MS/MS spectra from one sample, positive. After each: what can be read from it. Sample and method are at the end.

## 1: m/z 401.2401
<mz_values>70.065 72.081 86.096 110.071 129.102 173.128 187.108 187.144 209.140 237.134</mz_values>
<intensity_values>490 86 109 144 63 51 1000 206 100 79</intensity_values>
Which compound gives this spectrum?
Ion C18H33N4O6+, likely [M+H]+ of C18H32N4O6; structure open. Likely class: Polypeptides. It comes off at 1.2 min.
Peak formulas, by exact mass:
m/z 237.134 C11H17N4O2+
m/z 209.140 C10H17N4O+
m/z 187.144 C9H19N2O2+
m/z 187.108 C8H15N2O3+
m/z 173.128 C8H17N2O2+
m/z 129.102 C6H13N2O+
m/z 110.071 C5H8N3+
m/z 86.096 C5H12N+
m/z 72.081 C4H10N+
m/z 70.065 C4H8N+
Candidates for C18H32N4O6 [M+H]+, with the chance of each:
CCC(C)C(NC(=O)C(N)C(C)O)C(=O)N1CCCC1C(=O)NC(C)C(=O)O (in silico) (0.08)
CC(C)CC(NC(=O)C(N)C(C)O)C(=O)N1CCCC1C(=O)NC(C)C(=O)O (in silico) (0.06)
not listed (0.86)

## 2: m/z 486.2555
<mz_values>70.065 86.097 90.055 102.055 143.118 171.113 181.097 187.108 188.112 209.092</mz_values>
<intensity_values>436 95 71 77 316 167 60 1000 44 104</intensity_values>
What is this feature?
Ion C21H36N5O8+, likely [M+H]+ of C21H35N5O8; structure open. It comes off at 1.3 min.
Peak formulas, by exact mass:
m/z 209.092 C10H13N2O3+
m/z 187.108 C8H15N2O3+
m/z 181.097 C9H13N2O2+
m/z 171.113 C8H15N2O2+
m/z 143.118 C7H15N2O+
m/z 102.055 C4H8NO2+
m/z 90.055 C3H8NO2+
m/z 86.097 C5H12N+
m/z 70.065 C4H8N+

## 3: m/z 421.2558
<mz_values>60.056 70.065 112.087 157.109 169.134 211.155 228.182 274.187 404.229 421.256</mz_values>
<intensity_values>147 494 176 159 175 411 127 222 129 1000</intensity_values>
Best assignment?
Ion C20H33N6O4+, likely [M+H]+ of C20H32N6O4; structure open. Likely class: Polypeptides. It comes off at 1.4 min.
Peak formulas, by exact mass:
m/z 421.256 C20H33N6O4+ (precursor)
m/z 404.229 C20H30N5O4+ (loss of NH3)
m/z 274.187 C11H24N5O3+
m/z 228.182 C10H22N5O+
m/z 211.155 C10H19N4O+
m/z 169.134 C9H17N2O+
m/z 157.109 C6H13N4O+
m/z 112.087 C5H10N3+
m/z 70.065 C4H8N+
Candidates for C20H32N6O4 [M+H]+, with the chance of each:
Arg-Val-Phe, CC(C)C(NC(=O)C(N)CCCN=C(N)N)C(=O)NC(Cc1ccccc1)C(=O)O (0.49)
not listed (0.51)

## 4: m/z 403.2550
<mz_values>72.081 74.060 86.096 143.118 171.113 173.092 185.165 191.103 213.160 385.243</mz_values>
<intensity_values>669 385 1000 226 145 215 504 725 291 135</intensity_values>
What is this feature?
Ion C18H35N4O6+, likely [M+H]+ of C18H34N4O6; structure open. Likely class: Polypeptides. It comes off at 1.4 min.
Peak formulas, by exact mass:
m/z 385.243 C18H33N4O5+ (loss of H2O)
m/z 213.160 C11H21N2O2+
m/z 191.103 C7H15N2O4+
m/z 185.165 C10H21N2O+
m/z 173.092 C7H13N2O3+
m/z 171.113 C8H15N2O2+
m/z 143.118 C7H15N2O+
m/z 86.096 C5H12N+
m/z 74.060 C3H8NO+
m/z 72.081 C4H10N+

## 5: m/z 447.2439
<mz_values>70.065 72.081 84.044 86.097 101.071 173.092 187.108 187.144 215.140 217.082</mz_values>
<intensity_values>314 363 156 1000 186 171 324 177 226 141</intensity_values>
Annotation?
Ion C19H35N4O8+, likely [M+H]+ of C19H34N4O8; structure open. It comes off at 1.4 min.
Peak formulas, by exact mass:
m/z 217.082 C8H13N2O5+
m/z 215.140 C10H19N2O3+
m/z 187.144 C9H19N2O2+
m/z 187.108 C8H15N2O3+
m/z 173.092 C7H13N2O3+
m/z 101.071 C4H9N2O+
m/z 86.097 C5H12N+
m/z 84.044 C4H6NO+
m/z 72.081 C4H10N+
m/z 70.065 C4H8N+

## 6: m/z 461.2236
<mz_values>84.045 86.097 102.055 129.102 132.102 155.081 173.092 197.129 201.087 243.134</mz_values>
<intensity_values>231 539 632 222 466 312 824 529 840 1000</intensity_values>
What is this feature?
Ion C19H33N4O9+, likely [M+H]+ of C19H32N4O9; structure open. It comes off at 1.4 min.
Peak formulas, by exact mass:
m/z 243.134 C11H19N2O4+
m/z 201.087 C8H13N2O4+
m/z 197.129 C10H17N2O2+
m/z 173.092 C7H13N2O3+
m/z 155.081 C7H11N2O2+
m/z 132.102 C6H14NO2+
m/z 129.102 C6H13N2O+
m/z 102.055 C4H8NO2+
m/z 86.097 C5H12N+
m/z 84.045 C4H6NO+

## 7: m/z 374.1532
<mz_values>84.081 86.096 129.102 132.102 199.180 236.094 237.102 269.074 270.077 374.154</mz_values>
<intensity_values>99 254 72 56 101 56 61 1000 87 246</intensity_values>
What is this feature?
Formula C19H23N3O3S ([M+H]+), rings plus double bonds: 10. No structure assigned. It comes off at 1.4 min.
Peak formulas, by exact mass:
m/z 374.154 C19H24N3O3S+ (precursor)
m/z 269.074 C15H13N2OS+
m/z 237.102 C15H13N2O+
m/z 132.102 C6H14NO2+
m/z 129.102 C6H13N2O+
m/z 86.096 C5H12N+
m/z 84.081 C5H10N+

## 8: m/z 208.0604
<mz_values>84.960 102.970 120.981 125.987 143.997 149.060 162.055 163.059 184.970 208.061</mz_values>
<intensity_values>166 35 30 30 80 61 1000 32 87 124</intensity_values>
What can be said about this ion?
Ion C10H10NO4+, likely [M+H]+ of C10H9NO4; structure open. It comes off at 1.4 min.
Peak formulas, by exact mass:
m/z 208.061 C10H10NO4+ (precursor)
m/z 162.055 C9H8NO2+ (loss of CH2O2)
m/z 149.060 C9H9O2+ (loss of CHNO2)

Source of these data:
Source: Homo sapiens
Instrument: Q Exactive
Preparation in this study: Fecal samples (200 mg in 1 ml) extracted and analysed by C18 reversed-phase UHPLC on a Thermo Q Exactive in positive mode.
Material: stool
Method: C18 RP UHPLC positive, Q Exactive
Treatment: stored dry (no buffer)
Project: Neurogerm Core buffer-stored samples.
Accession: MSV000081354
